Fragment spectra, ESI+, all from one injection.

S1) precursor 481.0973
strong (>30%): 319.0446 [C15H11O8+]
medium (5-30%): 85.0290 [C4H5O2+] 153.0182 [C7H5O4+] 335.0394 69.0343 [C4H5O+] 245.0447 [C13H9O5+]
weak (<5%): 273.0396 [C14H9O6+] 97.0289 [C5H5O2+] 165.0182 [C8H5O4+] 217.0495 [C12H9O4+]
Result: Level 2: Myricetin-3-O-galactoside | C21H20O13 | [M+H]+ | O=c1c(OC2OC(CO)C(O)C(O)C2O)c(-c2cc(O)c(O)c(O)c2)oc2cc(O)cc(O)c12 Regioisomers cannot be ruled out by MS2. (Flavonoids). Collision energy 27.5.

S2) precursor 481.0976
strong (>30%): 319.0446 [C15H11O8+]
medium (5-30%): 153.0181 [C7H5O4+] 245.0444 [C13H9O5+] 273.0391 [C14H9O6+]
weak (<5%): 217.0495 [C12H9O4+] 165.0183 [C8H5O4+]
Result: Neutral formula C21H20O13 ([M+H]+); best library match Myricetin-3-O-galactoside, SMILES O=c1c(OC2OC(CO)C(O)C(O)C2O)c(-c2cc(O)c(O)c(O)c2)oc2cc(O)cc(O)c12. A positional isomer or stereoisomer could give the same spectrum. Compound class: Phenylpropanoids and polyketides > Flavonoids. Collision energy 27.5.

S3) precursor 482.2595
strong (>30%): 285.1694 [C15H25O5+] 267.1589 147.1167 [C11H15+] 81.0705 [C6H9+]
medium (5-30%): 165.1273 [C11H17O+] 320.0480 119.0857 [C9H11+] 105.0702 [C8H9+] 123.1169 [C9H15+] 67.0550 [C5H7+] 91.0547 [C7H7+] 121.1014 [C9H13+] 319.0447 69.0706 [C5H9+] 95.0861 [C7H11+] 229.1431 [C12H21O4+] 79.0548 [C6H7+] 107.0858 [C8H11+]
Result: C21H40NO11+; most likely C21H36O11 as [M+NH4]+. No structure assigned. (p = 0.93). Collision energy 27.5.

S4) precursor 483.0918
strong (>30%): 318.0367 [C15H10O8+•] 483.0916 [C24H19O11+ precursor] 319.0443 [C15H11O8+] 139.0388 [C7H7O3+]
medium (5-30%): 219.0286 [C11H7O5+] 153.0181 [C7H5O4+] 233.0444 [C12H9O5+] 123.0441 [C7H7O2+] 119.0493 [C8H7O+] 290.0417 177.0543 [C10H9O3+] 289.0349 [C14H9O7+] 244.0361 245.0441 [C13H9O5+] 261.0393 [C13H9O6+] 109.0287 [C6H5O2+]
weak (<5%): 95.0496 [C6H7O+] 165.0544 [C9H9O3+]
Result: The ion is best explained as C24H19O11+. Collision energy 27.5.

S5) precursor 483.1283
strong (>30%): 139.0389 [C7H7O3+]
medium (5-30%): 177.0546 [C10H9O3+] 145.0284 [C9H5O2+]
Result: The ion is C25H23O10+. Likely class: Flavonoids. (p = 0.99). Collision energy 27.5.

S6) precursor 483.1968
strong (>30%): 303.1337 [C16H19N2O4+] 285.1231 [C16H17N2O3+] 267.1127
medium (5-30%): 239.1178 [C15H15N2O+] 206.0837 [C14H10N2+•] 321.1442 [C16H21N2O5+] 211.1223 [C14H15N2+] 196.0989 85.0289 [C4H5O2+] 221.1070 [C15H13N2+] 257.1288 [C15H17N2O2+] 224.0937 238.1094 69.0341 [C4H5O+]
weak (<5%): 223.0871 [C14H11N2O+] 272.1156 197.1073 [C13H13N2+] 220.0991
Result: C22H31N2O10+; most likely C22H30N2O10 as [M+H]+. No structure assigned. (p = 0.92). Collision energy 27.5.

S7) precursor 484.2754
strong (>30%): 99.0808 [C6H11O+] 173.1537 [C10H21O2+] 71.0863 [C5H11+]
medium (5-30%): 69.0343 [C4H5O+] 115.0393 [C5H7O3+] 104.1073 133.0497 [C5H9O4+] 97.0288 [C5H5O2+] 184.0729 [C9H12O4+•] 85.0290 [C4H5O2+] 86.0971 129.1274 [C8H17O+] 87.0446 [C4H7O2+] 139.0391 [C7H7O3+] 57.0341 [C3H5O+]
weak (<5%): 125.0000 81.0704 [C6H9+] 69.0706 [C5H9+]
Result: The ion is C21H42NO11+. Likely class: Fatty Acyls. (p = 0.99). Collision energy 27.5.

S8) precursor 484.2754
strong (>30%): 99.0808 [C6H11O+] 173.1537 [C10H21O2+] 71.0863 [C5H11+]
medium (5-30%): 69.0343 [C4H5O+] 115.0393 [C5H7O3+] 104.1073 133.0497 [C5H9O4+] 97.0288 [C5H5O2+] 184.0729 [C9H12O4+•] 85.0290 [C4H5O2+] 86.0971 129.1274 [C8H17O+] 87.0446 [C4H7O2+] 139.0391 [C7H7O3+] 57.0341 [C3H5O+]
weak (<5%): 125.0000 81.0704 [C6H9+] 69.0706 [C5H9+]
Result: The ion is C21H42NO11+. Likely class: Fatty Acyls. (p = 0.99). Collision energy 27.5.

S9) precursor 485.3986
strong (>30%): 191.1794 [C14H23+] 95.0860 [C7H11+] 121.1014 [C9H13+] 107.0858 [C8H11+] 109.1013 [C8H13+] 119.0857 [C9H11+] 133.1011 [C10H13+] 217.1950 [C16H25+] 135.1168 [C10H15+] 81.0706 [C6H9+]
medium (5-30%): 149.1324 [C11H17+] 93.0703 [C7H9+] 425.3784 [C30H49O+] 147.1169 [C11H15+] 161.1330 [C12H17+] 105.0702 [C8H9+] 123.1167 [C9H15+] 67.0550 [C5H7+]
Result: C32H53O3+; most likely C32H52O3 as [M+H]+. No structure assigned. Likely class: Prenol lipids. (p = 0.94). Collision energy 27.5.
Chance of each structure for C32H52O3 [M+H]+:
  CC(=O)OC1CCC2(C)C(CCC3(C)C2CCC2C4C5OCC4(CCC5(C)C)CCC23C)C1(C)C, p=7%
  CC(=O)OC1CCC2(C)C3=C(CCC2C1(C)C)C1(C)CCC(C(C)CCC(=O)C(C)C)C1(C)CC3, p=6%
  CC(=O)OC1CCC23CC24CCC2(C)C(C(C)CCC(=O)C(C)C)CCC2(C)C4CCC3C1(C)C, p=3%
  CC(=O)OC1CC(C)(C)C2CCC3(C)C(CCC4C5C6OCC5(CCC6(C)C)CCC43C)C2(C)C1, p=3%
  none of these, p=81%

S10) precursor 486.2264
strong (>30%): 179.0484 76.0222 [C2H6NS+] 162.0220 [C5H8NO3S+] 95.0860 [C7H11+] 67.0550 [C5H7+] 109.1015 [C8H13+] 179.1430 [C12H19O+] 81.0705 [C6H9+]
medium (5-30%): 116.0167 [C4H6NOS+] 84.0449 [C4H6NO+] 151.1482 [C11H19+] 411.1939 [C20H31N2O5S+] 233.0589 308.0913 [C10H18N3O6S+] 58.9958 [C2H3S+] 144.0115 [C5H6NO2S+] 339.1742 [C17H27N2O3S+] 161.1325 [C12H17+]
Result: C22H36N3O7S+; most likely C22H35N3O7S as [M+H]+. No structure assigned. Likely class: Carboxylic acids and derivatives. (p = 0.90). Collision energy 27.5.
Chance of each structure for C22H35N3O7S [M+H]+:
  CCCCCCCC=CC=CC(=O)NC(CCC(=O)NC(CS)C(=O)NCC(=O)O)C(=O)O (in silico), p=11%
  CCCCCC=CC=CC(CC=O)SCC(NC(=O)CCC(N)C(=O)O)C(=O)NCC(=O)O (in silico), p=3%
  none of these, p=86%

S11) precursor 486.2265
strong (>30%): 179.0484 76.0222 [C2H6NS+] 95.0860 [C7H11+] 162.0219 [C5H8NO3S+] 179.1431 [C12H19O+] 67.0550 [C5H7+] 109.1015 [C8H13+]
medium (5-30%): 81.0705 [C6H9+] 116.0167 [C4H6NOS+] 84.0450 [C4H6NO+] 151.1482 [C11H19+] 411.1947 [C20H31N2O5S+] 233.0589 58.9958 [C2H3S+] 308.0905 [C10H18N3O6S+] 144.0112 [C5H6NO2S+] 339.1731 [C17H27N2O3S+] 119.0858 [C9H11+]
Result: C22H36N3O7S+; most likely C22H35N3O7S as [M+H]+. No structure assigned. Likely class: Carboxylic acids and derivatives. (p = 0.90). Collision energy 27.5.
Chance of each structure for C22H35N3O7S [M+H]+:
  CCCCCCCC=CC=CC(=O)NC(CCC(=O)NC(CS)C(=O)NCC(=O)O)C(=O)O (in silico), p=11%
  CCCCCC=CC=CC(CC=O)SCC(NC(=O)CCC(N)C(=O)O)C(=O)NCC(=O)O (in silico), p=3%
  none of these, p=86%

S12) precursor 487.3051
strong (>30%): 79.0549 [C6H7+] 91.0547 [C7H7+] 93.0704 [C7H9+] 67.0550 [C5H7+] 81.0705 [C6H9+] 105.0702 [C8H9+] 487.3044 [C29H43O6+ precursor] 147.1168 [C11H15+] 207.1379 [C13H19O2+] 171.1168 [C13H15+] 119.0857 [C9H11+] 95.0860 [C7H11+] 95.0496 [C6H7O+]
medium (5-30%): 107.0859 [C8H11+] 55.0551 [C4H7+] 129.0700 [C10H9+] 161.1325 [C12H17+] 83.0497 [C5H7O+]
Result: The ion is C29H43O6+. (p = 0.95). Collision energy 27.5.

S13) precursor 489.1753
strong (>30%): 139.0388 [C7H7O3+]
medium (5-30%): 289.0703 [C15H13O6+] 201.1120 [C10H17O4+] 163.0388 [C9H7O3+] 151.0389 [C8H7O3+]
Result: Precursor ion composition C25H29O10+; no structure assigned. Collision energy 27.5.

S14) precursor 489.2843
strong (>30%): 147.0440 [C9H7O2+]
medium (5-30%): 119.0494 [C8H7O+] 165.0547 [C9H9O3+] 325.2372 [C19H33O4+] 81.0705 [C6H9+] 95.0860 [C7H11+] 67.0550 [C5H7+] 91.0547 [C7H7+] 79.0549 [C6H7+] 93.0704 [C7H9+] 121.1015 [C9H13+]
weak (<5%): 109.1014 [C8H13+]
Result: The ion is C28H41O7+. (p = 0.99). Collision energy 27.5.

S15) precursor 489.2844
strong (>30%): 147.0440 [C9H7O2+]
medium (5-30%): 119.0493 [C8H7O+] 325.2371 [C19H33O4+] 81.0705 [C6H9+] 67.0550 [C5H7+] 95.0860 [C7H11+] 91.0547 [C7H7+] 165.0547 [C9H9O3+] 93.0703 [C7H9+] 79.0549 [C6H7+] 109.1014 [C8H13+] 121.1015 [C9H13+]
weak (<5%): 133.1011 [C10H13+] 251.2003 [C16H27O2+] 69.0706 [C5H9+] 107.0859 [C8H11+] 215.1794 [C16H23+] 55.0551 [C4H7+]
Result: The ion is C28H41O7+. (p = 0.99). Collision energy 27.5.

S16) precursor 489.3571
strong (>30%): 489.3583 [C30H49O5+ precursor] 67.0550 [C5H7+] 109.1014 [C8H13+] 81.0705 [C6H9+] 93.0704 [C7H9+]
medium (5-30%): 95.0859 [C7H11+] 79.0548 [C6H7+] 91.0547 [C7H7+] 119.0857 [C9H11+] 105.0702 [C8H9+] 107.0858 [C8H11+] 121.1013 [C9H13+] 55.0550 [C4H7+] 131.0855 [C10H11+] 471.3462 [C30H47O4+] 145.1010 [C11H13+] 397.3097 [C27H41O2+] 133.1012 [C10H13+]
Result: The ion is C30H49O5+. (p = 1.00). Collision energy 27.5.

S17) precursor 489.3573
strong (>30%): 489.3578 [C30H49O5+ precursor] 67.0550 [C5H7+] 81.0705 [C6H9+] 109.1015 [C8H13+] 93.0704 [C7H9+] 79.0549 [C6H7+]
medium (5-30%): 119.0857 [C9H11+] 95.0860 [C7H11+] 105.0703 [C8H9+] 91.0547 [C7H7+] 131.0856 [C10H11+] 55.0551 [C4H7+] 133.1013 [C10H13+] 107.0859 [C8H11+] 69.0707 [C5H9+] 145.1012 [C11H13+] 471.3470 [C30H47O4+] 397.3096 [C27H41O2+]
Result: The ion is C30H49O5+. (p = 1.00). Collision energy 27.5.

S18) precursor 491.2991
strong (>30%): 67.0551 [C5H7+] 79.0550 [C6H7+] 81.0705 [C6H9+] 91.0550 [C7H7+] 93.0703 [C7H9+] 491.3002 [C28H43O7+ precursor] 95.0859 [C7H11+] 105.0702 [C8H9+] 55.0551 [C4H7+] 119.0857 [C9H11+] 107.0859 [C8H11+] 81.0341 [C5H5O+] 235.0967 [C13H15O4+] 109.1015 [C8H13+] 473.2898 [C28H41O6+]
medium (5-30%): 147.1166 [C11H15+] 95.0498 [C6H7O+] 117.0705 [C9H9+]
Result: The ion is C28H43O7+. (p = 0.93). Collision energy 27.5.

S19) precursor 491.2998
strong (>30%): 91.0547 [C7H7+] 79.0548 [C6H7+] 81.0705 [C6H9+] 67.0550 [C5H7+] 93.0704 [C7H9+] 105.0702 [C8H9+] 81.0341 [C5H5O+] 147.1167 [C11H15+] 473.2901 [C28H41O6+] 491.3001 [C28H43O7+ precursor] 119.0858 [C9H11+] 95.0496 [C6H7O+] 55.0551 [C4H7+] 95.0860 [C7H11+] 193.1221 [C12H17O2+]
medium (5-30%): 83.0861 [C6H11+] 171.1171 [C13H15+] 267.1589 [C15H23O4+]
Result: The ion is C28H43O7+. (p = 0.93). Collision energy 27.5.

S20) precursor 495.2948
strong (>30%): 81.0705 [C6H9+] 147.1168 [C11H15+] 495.2954 [C27H43O8+ precursor] 211.1328 [C12H19O3+] 105.0702 [C8H9+] 91.0548 [C7H7+] 193.1222 [C12H17O2+] 67.0550 [C5H7+] 81.0341 [C5H5O+] 119.0857 [C9H11+] 79.0548 [C6H7+] 267.1589 [C15H23O4+]
medium (5-30%): 165.1275 [C11H17O+] 93.0704 [C7H9+] 123.1170 [C9H15+] 55.0550 [C4H7+] 83.0862 [C6H11+] 95.0860 [C7H11+]
Result: The ion is C27H43O8+. (p = 0.95). Collision energy 27.5.

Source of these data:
Species named by the depositors: Morella rubra
Instrument: Q Exactive
Title: Reference metabolome of Morella rubra, several tissues, redundant spectra removed
